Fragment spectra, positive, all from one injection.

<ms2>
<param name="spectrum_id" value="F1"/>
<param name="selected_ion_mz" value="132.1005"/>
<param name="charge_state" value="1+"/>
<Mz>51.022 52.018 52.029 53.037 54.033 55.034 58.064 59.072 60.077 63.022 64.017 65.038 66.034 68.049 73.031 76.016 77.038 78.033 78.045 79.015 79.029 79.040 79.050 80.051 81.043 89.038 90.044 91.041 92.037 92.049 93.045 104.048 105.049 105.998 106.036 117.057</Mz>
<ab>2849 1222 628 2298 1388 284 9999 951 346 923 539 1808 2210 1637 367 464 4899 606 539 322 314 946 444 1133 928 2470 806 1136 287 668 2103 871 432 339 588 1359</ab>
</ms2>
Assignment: Composition C6H14NO2+; not identified further. (p = 0.99). Elutes at 45 s.
Peak assignments: 51.022: C4H3+; 52.018: C3H2N+; 53.037: C4H5+; 54.033: C3H4N+; 58.064: C3H8N+; 63.022: C5H3+; 65.038: C5H5+; 66.034: C4H4N+; 68.049: C4H6N+

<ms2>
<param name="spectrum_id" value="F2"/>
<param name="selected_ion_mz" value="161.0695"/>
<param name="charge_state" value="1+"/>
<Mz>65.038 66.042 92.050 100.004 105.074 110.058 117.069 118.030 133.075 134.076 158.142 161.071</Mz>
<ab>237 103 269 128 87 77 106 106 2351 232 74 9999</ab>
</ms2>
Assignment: Ion C9H9N2O+, likely [M+H]+ of C9H8N2O; structure open. (p = 0.96). Elutes at 50 s.
Ranked candidates for C9H8N2O [M+H]+: 3-methyl-1H-quinoxalin-2-one, Cc1nc2ccccc2[nH]c1=O: 0.41; other: 0.59
Peak assignments: 65.038: C5H5+; 92.050: C6H6N+; 118.030: C7H4NO+; 133.075: C8H9N2+; 161.071: precursor

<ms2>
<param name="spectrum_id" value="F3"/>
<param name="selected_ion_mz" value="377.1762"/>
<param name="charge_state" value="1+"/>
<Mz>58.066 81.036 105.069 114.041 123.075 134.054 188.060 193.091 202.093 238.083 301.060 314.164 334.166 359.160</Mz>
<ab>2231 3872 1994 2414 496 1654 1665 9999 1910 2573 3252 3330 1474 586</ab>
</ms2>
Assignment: Unassigned. Elutes at 58 s.

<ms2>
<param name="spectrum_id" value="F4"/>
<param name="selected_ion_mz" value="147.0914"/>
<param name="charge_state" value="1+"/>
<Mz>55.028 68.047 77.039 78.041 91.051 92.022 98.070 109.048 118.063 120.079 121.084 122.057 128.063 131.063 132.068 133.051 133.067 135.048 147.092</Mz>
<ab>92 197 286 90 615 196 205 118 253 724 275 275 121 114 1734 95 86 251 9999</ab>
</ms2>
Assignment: Ion C9H11N2+, likely [M+H]+ of C9H10N2; structure open. (p = 0.95). Elutes at 68 s.
Ranked candidates for C9H10N2 [M+H]+: Dimethylbenzimidazole, Cc1cc2nc[nH]c2cc1C: 0.33; other: 0.67
Peak assignments: 55.028: C2H3N2+; 77.039: C6H5+; 120.079: C8H10N+; 147.092: precursor

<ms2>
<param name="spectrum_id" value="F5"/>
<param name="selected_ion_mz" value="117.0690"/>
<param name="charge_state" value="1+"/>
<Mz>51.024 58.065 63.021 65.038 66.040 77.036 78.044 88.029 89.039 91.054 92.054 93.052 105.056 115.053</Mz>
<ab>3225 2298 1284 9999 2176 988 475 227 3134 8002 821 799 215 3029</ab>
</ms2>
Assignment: Composition C9H9+; not identified further. (p = 0.90). Elutes at 70 s.
Peak assignments: 51.024: C4H3+; 65.038: C5H5+; 89.039: C7H5+; 91.054: C7H7+

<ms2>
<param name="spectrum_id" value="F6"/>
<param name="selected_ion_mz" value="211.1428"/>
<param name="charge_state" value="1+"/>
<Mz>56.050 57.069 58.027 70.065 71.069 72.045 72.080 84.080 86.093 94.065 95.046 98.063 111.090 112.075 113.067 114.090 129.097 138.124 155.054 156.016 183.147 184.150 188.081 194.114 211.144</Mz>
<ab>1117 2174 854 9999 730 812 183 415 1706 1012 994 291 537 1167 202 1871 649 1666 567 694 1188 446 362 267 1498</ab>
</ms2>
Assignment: Tentative: Cyclo(proline-leucine) (C11H18N2O2, [M+H]+), CC(C)CC1NC(=O)C2CCCN2C1=O, or a close isomer. (Organic acids and derivatives > Carboxylic acids and derivatives). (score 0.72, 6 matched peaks). Elutes at 74 s.
Peak assignments: 70.065: C4H8N+; 72.045: C3H6NO+; 114.090: C6H12NO+; 183.147: C10H19N2O+; 211.144: precursor

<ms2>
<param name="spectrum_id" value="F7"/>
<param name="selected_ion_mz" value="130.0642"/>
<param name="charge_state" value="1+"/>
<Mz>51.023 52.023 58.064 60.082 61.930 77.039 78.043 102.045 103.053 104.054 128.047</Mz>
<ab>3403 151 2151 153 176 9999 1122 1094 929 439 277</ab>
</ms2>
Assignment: Composition C9H8N+; not identified further. (p = 1.00). Elutes at 76 s.
Peak assignments: 51.023: C4H3+; 77.039: C6H5+; 103.053: C8H7+

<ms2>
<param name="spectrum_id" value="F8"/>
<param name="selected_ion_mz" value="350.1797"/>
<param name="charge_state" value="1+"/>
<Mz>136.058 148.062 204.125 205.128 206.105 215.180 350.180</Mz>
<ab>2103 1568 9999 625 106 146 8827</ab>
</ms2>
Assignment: Ion C16H24N5O4+, likely [M+H]+ of C16H23N5O4; structure open. (p = 0.99). Elutes at 78 s.
Peak assignments: 148.062: C6H6N5+; 350.180: precursor

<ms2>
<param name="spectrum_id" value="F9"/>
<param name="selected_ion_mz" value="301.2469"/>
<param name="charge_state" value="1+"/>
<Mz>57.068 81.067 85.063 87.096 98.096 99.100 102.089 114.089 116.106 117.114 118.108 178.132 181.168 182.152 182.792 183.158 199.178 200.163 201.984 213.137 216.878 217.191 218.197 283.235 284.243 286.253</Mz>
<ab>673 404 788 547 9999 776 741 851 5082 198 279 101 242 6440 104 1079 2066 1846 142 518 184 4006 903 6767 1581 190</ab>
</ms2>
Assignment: Ion C16H33N2O3+, likely [M+H]+ of C16H32N2O3; structure open. (p = 0.97). Elutes at 85 s.
Peak assignments: 85.063: C5H9O+; 98.096: C6H12N+; 116.106: C6H14NO+; 182.152: C11H20NO+; 200.163: C11H22NO2+; 217.191: C11H25N2O2+; 283.235: C16H31N2O2+

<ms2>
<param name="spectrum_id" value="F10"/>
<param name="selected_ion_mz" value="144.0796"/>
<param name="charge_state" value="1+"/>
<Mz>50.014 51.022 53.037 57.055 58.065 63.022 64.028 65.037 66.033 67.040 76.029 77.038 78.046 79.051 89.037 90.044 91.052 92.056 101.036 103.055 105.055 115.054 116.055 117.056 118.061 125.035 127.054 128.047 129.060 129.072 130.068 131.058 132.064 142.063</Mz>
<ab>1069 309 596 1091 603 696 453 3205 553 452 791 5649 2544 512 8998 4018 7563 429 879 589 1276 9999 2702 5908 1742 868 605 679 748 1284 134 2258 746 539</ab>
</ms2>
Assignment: Composition C10H10N+; not identified further. (p = 1.00). Elutes at 88 s.
Peak assignments: 53.037: C4H5+; 63.022: C5H3+; 65.037: C5H5+; 66.033: C4H4N+; 77.038: C6H5+; 89.037: C7H5+; 91.052: C7H7+; 103.055: C8H7+; 115.054: C9H7+; 127.054: C10H7+

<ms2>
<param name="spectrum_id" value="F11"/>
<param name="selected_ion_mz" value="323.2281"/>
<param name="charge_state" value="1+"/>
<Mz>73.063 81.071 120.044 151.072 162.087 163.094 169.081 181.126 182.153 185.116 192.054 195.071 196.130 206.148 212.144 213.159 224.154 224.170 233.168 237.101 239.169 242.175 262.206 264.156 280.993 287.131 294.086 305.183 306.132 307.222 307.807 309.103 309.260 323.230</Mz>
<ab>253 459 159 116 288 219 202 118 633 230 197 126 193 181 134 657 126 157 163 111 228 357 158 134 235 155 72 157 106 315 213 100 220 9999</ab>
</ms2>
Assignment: Unknown. Elutes at 99 s.

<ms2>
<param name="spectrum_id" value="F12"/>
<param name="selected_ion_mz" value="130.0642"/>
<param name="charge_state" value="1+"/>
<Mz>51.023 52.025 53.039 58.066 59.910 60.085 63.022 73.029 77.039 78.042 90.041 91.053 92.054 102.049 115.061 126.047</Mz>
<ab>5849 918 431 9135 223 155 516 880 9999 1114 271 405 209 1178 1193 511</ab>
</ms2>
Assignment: Composition C9H8N+; not identified further. (p = 1.00). Elutes at 108 s.
Peak assignments: 51.023: C4H3+; 53.039: C4H5+; 63.022: C5H3+; 77.039: C6H5+; 91.053: C7H7+

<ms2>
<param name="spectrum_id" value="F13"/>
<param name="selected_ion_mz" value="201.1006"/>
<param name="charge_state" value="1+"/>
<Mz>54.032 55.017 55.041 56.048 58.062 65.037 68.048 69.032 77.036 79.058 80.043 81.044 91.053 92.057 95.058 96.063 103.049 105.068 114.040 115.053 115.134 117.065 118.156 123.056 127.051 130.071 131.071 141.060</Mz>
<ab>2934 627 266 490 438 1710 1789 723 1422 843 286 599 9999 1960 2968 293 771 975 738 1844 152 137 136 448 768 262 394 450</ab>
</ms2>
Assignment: Ion C12H13N2O+, likely [M+H]+ of C12H12N2O; structure open. (p = 0.94). Elutes at 111 s.
Peak assignments: 54.032: C3H4N+; 55.017: C3H3O+; 56.048: C3H6N+; 65.037: C5H5+; 68.048: C4H6N+; 69.032: C4H5O+; 81.044: C4H5N2+; 91.053: C7H7+; 115.053: C9H7+; 123.056: C6H7N2O+

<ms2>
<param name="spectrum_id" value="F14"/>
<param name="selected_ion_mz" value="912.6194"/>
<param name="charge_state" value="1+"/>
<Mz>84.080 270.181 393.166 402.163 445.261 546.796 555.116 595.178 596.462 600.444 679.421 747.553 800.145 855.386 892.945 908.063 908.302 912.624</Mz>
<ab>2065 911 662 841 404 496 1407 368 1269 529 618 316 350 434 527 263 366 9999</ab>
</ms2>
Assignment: Unassigned. Elutes at 123 s.

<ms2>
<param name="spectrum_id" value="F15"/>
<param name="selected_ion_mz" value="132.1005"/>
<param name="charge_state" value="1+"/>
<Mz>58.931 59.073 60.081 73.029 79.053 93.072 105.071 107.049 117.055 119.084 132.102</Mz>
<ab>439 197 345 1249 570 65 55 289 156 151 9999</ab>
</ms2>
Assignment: Composition C6H14NO2+; not identified further. (p = 1.00). Elutes at 130 s.
Ranked candidates: (2-hydroxy-3-oxopropyl)-trimethylazanium, C[N+](C)(C)CC(O)C=O as [M]+: 0.09; Beta-alanine betaine, C[N+](C)(C)CCC(=O)[O-] as [M+H]+: 0.07; other: 0.84
Peak assignments: 60.081: C3H10N+; 73.029: C3H5O2+; 79.053: C6H7+; 132.102: precursor

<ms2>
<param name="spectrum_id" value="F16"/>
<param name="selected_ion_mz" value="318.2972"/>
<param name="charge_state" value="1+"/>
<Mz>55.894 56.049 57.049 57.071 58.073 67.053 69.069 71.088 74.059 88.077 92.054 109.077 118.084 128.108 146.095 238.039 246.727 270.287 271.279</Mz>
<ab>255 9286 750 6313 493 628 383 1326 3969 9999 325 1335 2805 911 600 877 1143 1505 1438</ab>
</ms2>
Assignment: Composition C18H40NO3+; not identified further. Likely class: Organonitrogen compounds. (p = 0.99). Elutes at 135 s.
Peak assignments: 56.049: C3H6N+; 57.071: C4H9+; 67.053: C5H7+; 74.059: C3H8NO+; 88.077: C4H10NO+; 118.084: C5H12NO2+

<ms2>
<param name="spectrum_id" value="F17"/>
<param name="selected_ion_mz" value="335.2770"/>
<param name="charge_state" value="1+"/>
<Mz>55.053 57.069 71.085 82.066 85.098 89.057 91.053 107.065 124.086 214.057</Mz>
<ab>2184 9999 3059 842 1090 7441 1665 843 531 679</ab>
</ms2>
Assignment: Ion C18H39O5+, likely [M+H]+ of C18H38O5; structure open. Likely class: Organooxygen compounds. (p = 0.98). Elutes at 143 s.
Ranked candidates for C18H38O5 [M+H]+: 2-[2-[2-(2-decoxyethoxy)ethoxy]ethoxy]ethanol, CCCCCCCCCCOCCOCCOCCOCCO: 0.46; 2-[2-[2-[2-(3-methylnonoxy)ethoxy]ethoxy]ethoxy]ethanol, CCCCCCC(C)CCOCCOCCOCCOCCO: 0.06; other: 0.48
Peak assignments: 55.053: C4H7+; 57.069: C4H9+; 71.085: C5H11+; 91.053: C7H7+

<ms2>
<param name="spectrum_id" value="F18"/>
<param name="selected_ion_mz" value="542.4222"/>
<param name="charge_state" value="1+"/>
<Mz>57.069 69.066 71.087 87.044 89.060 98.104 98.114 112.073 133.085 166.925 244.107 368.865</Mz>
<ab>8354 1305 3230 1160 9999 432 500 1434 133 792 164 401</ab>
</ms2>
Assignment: Ion C27H60NO9+, likely [M+NH4]+ of C27H56O9; structure open. Likely class: Organooxygen compounds. (p = 0.92). Elutes at 148 s.
Ranked candidates for C27H56O9 [M+NH4]+: CCCCCCCCCCCOCCOCCOCCOCCOCCOCCOCCOCCO: 0.50; other: 0.50
Peak assignments: 57.069: C4H9+; 87.044: C4H7O2+; 89.060: C4H9O2+

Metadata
Species: Antarctic bacteria
MS platform: Agilent QTOF
Treatment: sodium nitroprusside (SNP)
Medium: R2YE
Project: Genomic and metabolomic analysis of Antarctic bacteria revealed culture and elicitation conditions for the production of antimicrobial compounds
